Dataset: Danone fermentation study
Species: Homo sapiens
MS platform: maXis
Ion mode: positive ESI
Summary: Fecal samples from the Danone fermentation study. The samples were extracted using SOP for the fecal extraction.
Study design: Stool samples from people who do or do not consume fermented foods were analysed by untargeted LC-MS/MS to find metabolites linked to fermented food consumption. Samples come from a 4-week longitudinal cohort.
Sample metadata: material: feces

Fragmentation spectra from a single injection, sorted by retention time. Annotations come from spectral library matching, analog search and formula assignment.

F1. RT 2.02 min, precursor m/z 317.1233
**++++ above 50% of base peak** 149.0597 [C9H9O2+]
**+++ 15-50%** 182.0573 [C9H10O4+•], 194.0587, 197.0811 [C10H13O4+], 209.0801 [C11H13O4+], 281.1019 [C14H17O6+ (loss of 2 H2O)]
**++ 4-15%** 105.0325 [C7H5O+], 150.0634, 167.0719, 178.0607, 185.0837, 195.0616, 221.0784, 223.0922, 225.0764 [C11H13O5+ (loss of C3H8O3)], 227.0948, 251.0908 [C13H15O5+ (loss of CH6O3)], 299.1135 [C14H19O7+ (loss of H2O)]
**+ below 4%** 152.0472, 153.0529, 235.0599, 282.1099
-> Composition C14H21O8+; not identified further. May be an in-source fragment. (p = 0.98)

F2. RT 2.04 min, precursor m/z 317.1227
**++++ above 50% of base peak** 149.0595 [C9H9O2+]
**+++ 15-50%** 182.0559, 194.0582 [C10H10O4+•], 197.0807 [C10H13O4+], 209.0792, 227.0904 [C11H15O5+ (loss of C3H6O3)]
**++ 4-15%** 105.0317, 150.0620, 152.0507, 167.0676, 178.0614, 179.0375, 183.0619, 184.0733, 185.0799 [C9H13O4+], 195.0637, 219.0960, 235.0957 [C13H15O4+ (loss of CH6O4)], 263.0906 [C14H15O5+ (loss of 3 H2O)], 269.1101, 281.1023 [C14H17O6+ (loss of 2 H2O)], 282.1017
-> Composition C14H21O8+; not identified further. May be an in-source fragment. (p = 0.98)

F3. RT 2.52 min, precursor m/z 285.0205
**++++ above 50% of base peak** 156.0113 [C6H6NO2S+]
**+++ 15-50%** 92.0500 [C6H6N+], 108.0438 [C6H6NO+], 285.0209 [C10H10ClN4O2S+ (precursor)]
**++ 4-15%** 130.0168 [C4H5ClN3+], 157.0169, 283.1500
**+ below 4%** 109.0463, 110.0598 [C6H8NO+], 125.0626, 132.0175, 158.0031, 162.9855, 166.0211, 173.0976, 215.0336, 229.1080, 235.0835, 252.1616
-> Neutral formula C10H9ClN4O2S ([M+H]+); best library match Sulfachloropyridazine, SMILES Nc1ccc(S(=O)(=O)Nc2ccc(Cl)nn2)cc1. Ambiguous: Sulfaclozine (Nc1ccc(S(=O)(=O)Nc2cncc(Cl)n2)cc1) fits too.

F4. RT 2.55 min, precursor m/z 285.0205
**++++ above 50% of base peak** 156.0106 [C6H6NO2S+ (piece *S(=O)(=O)c1ccc(N)cc1)], 285.0218 [C10H10ClN4O2S+ (precursor)]
**+++ 15-50%** 108.0453
**++ 4-15%** 92.0499 [C6H6N+ (piece *c1ccc(N)cc1)], 283.1505
**+ below 4%** 109.0468, 130.0165, 132.0137, 157.0111, 158.0096, 193.9608
-> Best structure, with high confidence: Sulfachloropyridazine, Nc1ccc(S(=O)(=O)Nc2ccc(Cl)nn2)cc1 (C10H9ClN4O2S, [M+H]+). Likely class: Benzene and substituted derivatives. (p = 0.91).
Chance of each structure for C10H9ClN4O2S [M+H]+: Sulfachloropyridazine, Nc1ccc(S(=O)(=O)Nc2ccc(Cl)nn2)cc1, p=91%; Sulfaclozine, Nc1ccc(S(=O)(=O)Nc2cncc(Cl)n2)cc1, p=4%; none of these, p=5%

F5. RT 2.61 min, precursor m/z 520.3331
**++++ above 50% of base peak** 89.0602 [C4H9O2+ (piece *CCOCCO)], 133.0866 [C6H13O3+ (piece *CCOCCOCCO)], 503.3042 [C22H47O12+ (loss of NH3)], 520.3315 [C22H50NO12+ (precursor)]
**+++ 15-50%** 177.1122 [C8H17O4+ (piece *CCOCCOCCOCCO)], 504.3110
**++ 4-15%** 87.0348, 134.0863, 178.1175, 223.1431, 265.1448, 267.1574 [C15H23O4+], 309.1949, 312.1583, 313.0937, 337.0948, 338.1113, 365.1112, 432.1505, 440.1508, 484.3586, 517.2266
-> Best structure, with high confidence: undecaethylene glycol, OCCOCCOCCOCCOCCOCCOCCOCCOCCOCCOCCO (C22H46O12, [M+NH4]+). (p = 0.90).
Chance of each structure for C22H46O12 [M+NH4]+: undecaethylene glycol, OCCOCCOCCOCCOCCOCCOCCOCCOCCOCCOCCO, p=90%; none of these, p=10%

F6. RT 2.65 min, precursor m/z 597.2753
**++++ above 50% of base peak** 253.1434 [C14H21O4+], 289.1627 [C14H25O6+]
**+++ 15-50%** 211.1318 [C12H19O3+], 217.1204, 235.1327 [C14H19O3+], 271.1532 [C14H23O5+], 283.1497
**++ 4-15%** 169.1262, 175.1113 [C12H15O+], 193.1236, 199.1133, 207.1406, 218.1200, 236.1416, 254.1433, 272.1576, 281.1395 [C15H21O5+], 290.1671, 303.0939, 337.0624 [C8H17O14+], 351.1776, 353.1941 [C19H29O6+]
-> Likely formula C26H44O15 ([M+H]+, ion C26H45O15+). (p = 0.91)

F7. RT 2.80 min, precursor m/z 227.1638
**++++ above 50% of base peak** 127.1117 [C8H15O+], 209.1530 [C13H21O2+ (loss of H2O)], 227.1642 [C13H23O3+ (precursor)]
**+++ 15-50%** 109.1008 [C8H13+], 125.0959 [C8H13O+], 133.1016 [C10H13+ (loss of C3H10O3)], 151.1116 [C10H15O+ (loss of C3H8O2)], 191.1440
**++ 4-15%** 97.0661, 99.0431 [C5H7O2+], 99.0794 [C6H11O+], 111.0816, 121.1038, 123.0802 [C8H11O+], 123.1184, 127.0761 [C7H11O2+], 135.0780, 149.1321 [C11H17+ (loss of C2H6O3)], 167.1423 [C11H19O+ (loss of C2H4O2)], 169.1226 [C10H17O2+ (loss of C3H6O)], 173.1308, 210.1567
-> Composition C13H23O3+; not identified further. (p = 1.00)

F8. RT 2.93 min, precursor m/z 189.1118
**++++ above 50% of base peak** 125.0960 [C8H13O+ (loss of CH2O2 + H2O)], 189.1109 [C9H17O4+ (precursor)]
**+++ 15-50%** 97.1014 [C7H13+ (loss of C2H4O4)], 171.1035
**++ 4-15%** 83.0833, 93.0682, 98.1035, 107.0840, 143.1103, 153.0904 [C9H13O2+ (loss of 2 H2O)]
**+ below 4%** 101.0981, 116.9728, 125.0363, 125.1389, 127.1035, 135.0828, 143.0704, 170.8377, 170.9064, 171.7968, 172.1026
-> C9H16O4, seen as [M+H]+. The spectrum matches Azelaic acid, O=C(O)CCCCCCCC(=O)O (MSI level 2). In shorthand, FA 9:1;O2. (Lipids and lipid-like molecules > Fatty Acyls)

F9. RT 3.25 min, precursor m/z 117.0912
**++++ above 50% of base peak** 117.0911 [C6H13O2+ (precursor)]
**+++ 15-50%** 89.0598 [C4H9O2+ (loss of C2H4)]
**++ 4-15%** 75.0442 [C3H7O2+ (loss of C3H6)], 87.0426
**+ below 4%** 76.0478, 76.9340, 81.0700, 83.0482 [C5H7O+ (loss of CH6O)], 88.0507, 92.9502, 97.0651, 99.0790, 101.0588 [C5H9O2+ (loss of CH4)], 107.0701
-> Likely formula C6H12O2 ([M+H]+, ion C6H13O2+). Likely class: Fatty Acyls. (p = 0.98).
Chance of each structure for C6H12O2 [M+H]+: hexanoate, CCCCCC(=O)O, p=37%; 4-Methylvaleric acid, CC(C)CCC(=O)O, p=7%; 2-Methylvaleric Acid, CCCC(C)C(=O)O, p=4%; 2,2-dimethylbutyric acid, CCC(C)(C)C(=O)O, p=3%; 2-ethylbutyric acid, CCC(CC)C(=O)O, p=3%; none of these, p=46%

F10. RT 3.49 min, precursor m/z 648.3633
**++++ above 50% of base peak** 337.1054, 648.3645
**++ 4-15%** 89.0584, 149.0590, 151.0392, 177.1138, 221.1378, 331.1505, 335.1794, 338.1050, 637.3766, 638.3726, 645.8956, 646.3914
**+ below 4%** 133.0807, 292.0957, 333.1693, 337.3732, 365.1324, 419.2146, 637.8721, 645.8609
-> Unassigned.

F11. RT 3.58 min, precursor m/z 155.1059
**++++ above 50% of base peak** 155.1060 [C9H15O2+ (precursor)]
**+++ 15-50%** 95.0849 [C7H11+ (loss of C2H4O2)], 109.1001 [C8H13+ (loss of CH2O2)]
**++ 4-15%** 81.0684, 85.0282 [C4H5O2+ (loss of C5H10)], 93.0707 [C7H9+ (loss of C2H6O2)], 96.0507, 97.0289 [C5H5O2+ (loss of C4H10)], 99.0772, 101.0530, 105.0341, 106.0327, 113.0589 [C6H9O2+ (loss of C3H6)], 113.9616, 131.9759, 136.0848, 137.0959 [C9H13O+ (loss of H2O)], 152.9855
**+ below 4%** 117.0139, 140.9872, 141.0828
-> Composition C9H15O2+; not identified further. (p = 0.94).
Chance of each structure for C9H14O2 [M+H]+: 5-pentyl-3H-furan-2-one, CCCCCC1=CCC(=O)O1, p=19%; none of these, p=81%

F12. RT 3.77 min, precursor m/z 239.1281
**++++ above 50% of base peak** 163.0752 [C10H11O2+ (loss of C3H8O2)]
**+++ 15-50%** 105.0335 [C7H5O+]
**++ 4-15%** 164.0780
**+ below 4%** 106.0359
-> Likely formula C13H18O4 ([M+H]+, ion C13H19O4+). Likely class: Benzene and substituted derivatives. (p = 1.00).
Chance of each structure for C13H18O4 [M+H]+: 1-(2-hydroxypropoxy)propan-2-yl benzoate, CC(O)COCC(C)OC(=O)c1ccccc1, p=30%; 3-(3-hydroxypropoxy)propyl benzoate, O=C(OCCCOCCCO)c1ccccc1, p=12%; 2-(2-hydroxypropoxy)propyl benzoate, CC(O)COC(C)COC(=O)c1ccccc1, p=6%; 1-(1-hydroxypropan-2-yloxy)propan-2-yl benzoate, CC(CO)OCC(C)OC(=O)c1ccccc1, p=6%; 2-(1-hydroxypropan-2-yloxy)propyl benzoate, CC(CO)OC(C)COC(=O)c1ccccc1, p=3%; none of these, p=43%

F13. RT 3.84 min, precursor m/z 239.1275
**++++ above 50% of base peak** 163.0751 [C10H11O2+ (loss of C3H8O2)]
**+++ 15-50%** 105.0337 [C7H5O+]
**++ 4-15%** 164.0787
**+ below 4%** 106.0371, 149.0628
-> Likely formula C13H18O4 ([M+H]+, ion C13H19O4+). Likely class: Benzene and substituted derivatives. (p = 1.00).
Chance of each structure for C13H18O4 [M+H]+: 1-(2-hydroxypropoxy)propan-2-yl benzoate, CC(O)COCC(C)OC(=O)c1ccccc1, p=30%; 3-(3-hydroxypropoxy)propyl benzoate, O=C(OCCCOCCCO)c1ccccc1, p=12%; 2-(2-hydroxypropoxy)propyl benzoate, CC(O)COC(C)COC(=O)c1ccccc1, p=6%; 1-(1-hydroxypropan-2-yloxy)propan-2-yl benzoate, CC(CO)OCC(C)OC(=O)c1ccccc1, p=6%; 2-(1-hydroxypropan-2-yloxy)propyl benzoate, CC(CO)OC(C)COC(=O)c1ccccc1, p=3%; none of these, p=43%

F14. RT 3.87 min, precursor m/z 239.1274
**++++ above 50% of base peak** 163.0751 [C10H11O2+ (loss of C3H8O2)]
**+++ 15-50%** 105.0335 [C7H5O+]
**++ 4-15%** 164.0784
**+ below 4%** 106.0361
-> Likely formula C13H18O4 ([M+H]+, ion C13H19O4+). Likely class: Benzene and substituted derivatives. (p = 1.00).
Chance of each structure for C13H18O4 [M+H]+: 1-(2-hydroxypropoxy)propan-2-yl benzoate, CC(O)COCC(C)OC(=O)c1ccccc1, p=30%; 3-(3-hydroxypropoxy)propyl benzoate, O=C(OCCCOCCCO)c1ccccc1, p=12%; 2-(2-hydroxypropoxy)propyl benzoate, CC(O)COC(C)COC(=O)c1ccccc1, p=6%; 1-(1-hydroxypropan-2-yloxy)propan-2-yl benzoate, CC(CO)OCC(C)OC(=O)c1ccccc1, p=6%; 2-(1-hydroxypropan-2-yloxy)propyl benzoate, CC(CO)OC(C)COC(=O)c1ccccc1, p=3%; none of these, p=43%

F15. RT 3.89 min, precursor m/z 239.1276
**++++ above 50% of base peak** 163.0749 [C10H11O2+ (loss of C3H8O2)]
**+++ 15-50%** 105.0335 [C7H5O+]
**++ 4-15%** 164.0794
**+ below 4%** 77.0379, 106.0380, 117.0922
-> Likely formula C13H18O4 ([M+H]+, ion C13H19O4+). Likely class: Benzene and substituted derivatives. (p = 1.00).
Chance of each structure for C13H18O4 [M+H]+: 1-(2-hydroxypropoxy)propan-2-yl benzoate, CC(O)COCC(C)OC(=O)c1ccccc1, p=30%; 3-(3-hydroxypropoxy)propyl benzoate, O=C(OCCCOCCCO)c1ccccc1, p=12%; 2-(2-hydroxypropoxy)propyl benzoate, CC(O)COC(C)COC(=O)c1ccccc1, p=6%; 1-(1-hydroxypropan-2-yloxy)propan-2-yl benzoate, CC(CO)OCC(C)OC(=O)c1ccccc1, p=6%; 2-(1-hydroxypropan-2-yloxy)propyl benzoate, CC(CO)OC(C)COC(=O)c1ccccc1, p=3%; none of these, p=43%

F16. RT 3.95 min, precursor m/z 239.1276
**++++ above 50% of base peak** 163.0752 [C10H11O2+ (loss of C3H8O2)]
**+++ 15-50%** 105.0332 [C7H5O+]
**++ 4-15%** 117.0907 [C6H13O2+], 164.0784
**+ below 4%** 99.0809, 106.0367, 123.0442, 239.1273 [C13H19O4+ (precursor)]
-> Likely formula C13H18O4 ([M+H]+, ion C13H19O4+). (p = 1.00).
Chance of each structure for C13H18O4 [M+H]+: 1-(2-hydroxypropoxy)propan-2-yl benzoate, CC(O)COCC(C)OC(=O)c1ccccc1, p=30%; 3-(3-hydroxypropoxy)propyl benzoate, O=C(OCCCOCCCO)c1ccccc1, p=12%; 2-(2-hydroxypropoxy)propyl benzoate, CC(O)COC(C)COC(=O)c1ccccc1, p=6%; 1-(1-hydroxypropan-2-yloxy)propan-2-yl benzoate, CC(CO)OCC(C)OC(=O)c1ccccc1, p=6%; 2-(1-hydroxypropan-2-yloxy)propyl benzoate, CC(CO)OC(C)COC(=O)c1ccccc1, p=3%; none of these, p=43%

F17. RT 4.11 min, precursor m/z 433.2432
**++++ above 50% of base peak** 227.1272 [C12H19O4+], 245.1386 [C12H21O5+]
**+++ 15-50%** 125.0955 [C8H13O+], 189.1110 [C9H17O4+], 397.2237 [C21H33O7+ (loss of 2 H2O)], 415.2311 [C21H35O8+ (loss of H2O)]
**++ 4-15%** 97.0995, 136.0824, 153.0884, 171.0990, 246.1418, 416.2332
**+ below 4%** 155.1012, 157.0616, 218.0729, 228.1331, 234.0155, 235.1369, 389.0455, 398.2225, 431.2609, 431.7158
-> Ion formula probably C21H37O9+.

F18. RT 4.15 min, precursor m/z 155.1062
**++++ above 50% of base peak** 109.1010 [C8H13+ (loss of CH2O2)]
**+++ 15-50%** 137.0957 [C9H13O+ (loss of H2O)], 155.1064 [C9H15O2+ (precursor)]
**++ 4-15%** 87.0805 [C5H11O+ (loss of C4H4O)], 93.0689 [C7H9+ (loss of C2H6O2)], 95.0862 [C7H11+ (loss of C2H4O2)], 110.1031
**+ below 4%** 79.0570, 83.0809, 95.0500, 99.0445, 107.0821, 113.0360, 113.0687, 113.9663, 119.0810, 126.0372, 127.1131, 131.9386, 138.0974
-> Likely formula C9H14O2 ([M+H]+, ion C9H15O2+). (p = 0.98).
Chance of each structure for C9H14O2 [M+H]+: 2-nonen-4-olide, CCCCCC1C=CC(=O)O1, p=43%; 2-butan-2-yl-2,3-dihydropyran-6-one, CCC(C)C1CC=CC(=O)O1, p=5%; 2-butyl-3-methyl-2H-furan-5-one, CCCCC1OC(=O)C=C1C, p=3%; none of these, p=49%

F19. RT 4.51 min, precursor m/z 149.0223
**++++ above 50% of base peak** 105.0337 [C7H5O+ (loss of CO2)], 149.0238 [C8H5O3+ (precursor)]
**+++ 15-50%** 135.1059
**++ 4-15%** 95.0492, 97.0104, 122.0999, 130.0116, 134.0953
-> Composition C8H5O3+; not identified further. (p = 0.90)

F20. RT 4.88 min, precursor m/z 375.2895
**++++ above 50% of base peak** 357.2773 [C24H37O2+ (loss of H2O)]
**+++ 15-50%** 95.0852 [C7H11+], 135.1160 [C10H15+], 149.0578, 177.1642 [C13H21+], 339.2596
**++ 4-15%** 81.0675, 127.1456, 133.0349, 161.1326 [C12H17+], 187.1472 [C14H19+], 194.9830, 219.1745 [C15H23O+], 225.8816, 247.1715, 254.0623, 261.1797, 307.1316, 340.2662, 349.1301, 358.2805, 373.2548
-> Composition C24H39O3+; not identified further. Likely class: Steroids and steroid derivatives. (p = 1.00)

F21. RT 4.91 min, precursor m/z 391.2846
**++++ above 50% of base peak** 309.2578 [C23H33+ (loss of CH6O4)], 355.2634 [C24H35O2+ (loss of 2 H2O)], 373.2732 [C24H37O3+ (loss of H2O)]
**+++ 15-50%** 145.1005 [C11H13+], 337.2504 [C24H33O+ (loss of 3 H2O)], 374.2780, 391.2857 [C24H39O4+ (precursor)]
**++ 4-15%** 147.1160, 149.1315 [C11H17+], 159.1177, 185.1327, 199.1469 [C15H19+], 201.1623, 213.1632 [C16H21+], 215.1774, 310.2605, 356.2674
**+ below 4%** 119.0841, 133.1006, 161.1315 [C12H17+], 319.2411 [C24H31+ (loss of H8O4)], 327.2704
-> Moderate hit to 12-Ketolithocholic acid, CC(CCC(=O)O)C1CCC2C3CCC4CC(O)CCC4(C)C3CC(=O)C12C; C24H38O4 as [M+H]+. The formula is firmer than the structure.

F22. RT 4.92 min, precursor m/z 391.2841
**++++ above 50% of base peak** 309.2568 [C23H33+ (loss of CH6O4)], 355.2633 [C24H35O2+ (loss of 2 H2O)], 373.2731 [C24H37O3+ (loss of H2O)]
**+++ 15-50%** 337.2527 [C24H33O+ (loss of 3 H2O)], 356.2676, 374.2749, 391.2841 [C24H39O4+ (precursor)]
**++ 4-15%** 145.1005 [C11H13+], 147.1161, 149.1320 [C11H17+], 159.1169, 199.1481 [C15H19+], 215.1810, 227.1780 [C17H23+], 245.1523 [C16H21O2+], 310.2592, 327.2671 [C23H35O+ (loss of CH2O2 + H2O)], 338.2559
**+ below 4%** 109.1034, 161.1319 [C12H17+], 163.1487 [C12H19+], 389.2456
-> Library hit: 12-Ketolithocholic acid; C24H38O4; [M+H]+; CC(CCC(=O)O)C1CCC2C3CCC4CC(O)CCC4(C)C3CC(=O)C12C. Class: Lipids and lipid-like molecules / Steroids and steroid derivatives.

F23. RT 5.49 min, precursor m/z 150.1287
**++++ above 50% of base peak** 150.1273 [C10H16N+ (precursor)]
**++ 4-15%** 105.0344, 135.1036 [C9H13N+•]
**+ below 4%** 120.0770, 132.0479, 136.1061
-> Composition C10H16N+; not identified further. (p = 0.99)

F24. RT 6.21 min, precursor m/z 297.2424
**++++ above 50% of base peak** 169.1223 [C10H17O2+], 279.2324 [C18H31O2+ (loss of H2O)]
**+++ 15-50%** 81.0691 [C6H9+], 95.0858 [C7H11+], 109.1005 [C8H13+], 123.1153, 155.1437 [C10H19O+]
**++ 4-15%** 79.0538 [C6H7+], 93.0674, 97.0999, 127.1097, 137.1356, 153.1269 [C10H17O+], 165.1286, 181.1245, 191.1416, 209.1611, 219.2055, 243.2125, 251.2338, 280.2303, 297.2396 [C18H33O3+ (precursor)]
-> Composition C18H33O3+; not identified further. (p = 1.00)

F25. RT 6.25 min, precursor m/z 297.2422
**++++ above 50% of base peak** 183.1375 [C11H19O2+]
**+++ 15-50%** 169.1593 [C11H21O+], 251.2375 [C17H31O+ (loss of CH2O2)], 279.2311 [C18H31O2+ (loss of H2O)]
**++ 4-15%** 95.0848 [C7H11+], 121.1012 [C9H13+], 135.1171 [C10H15+], 141.1265 [C9H17O+], 184.1405, 252.2416, 261.2239, 280.2336, 297.2426 [C18H33O3+ (precursor)]
**+ below 4%** 85.0641, 107.0852, 109.0998, 135.0811, 137.1347, 149.0963, 153.1275, 183.0982, 233.2288
-> Composition C18H33O3+; not identified further. (p = 0.99)
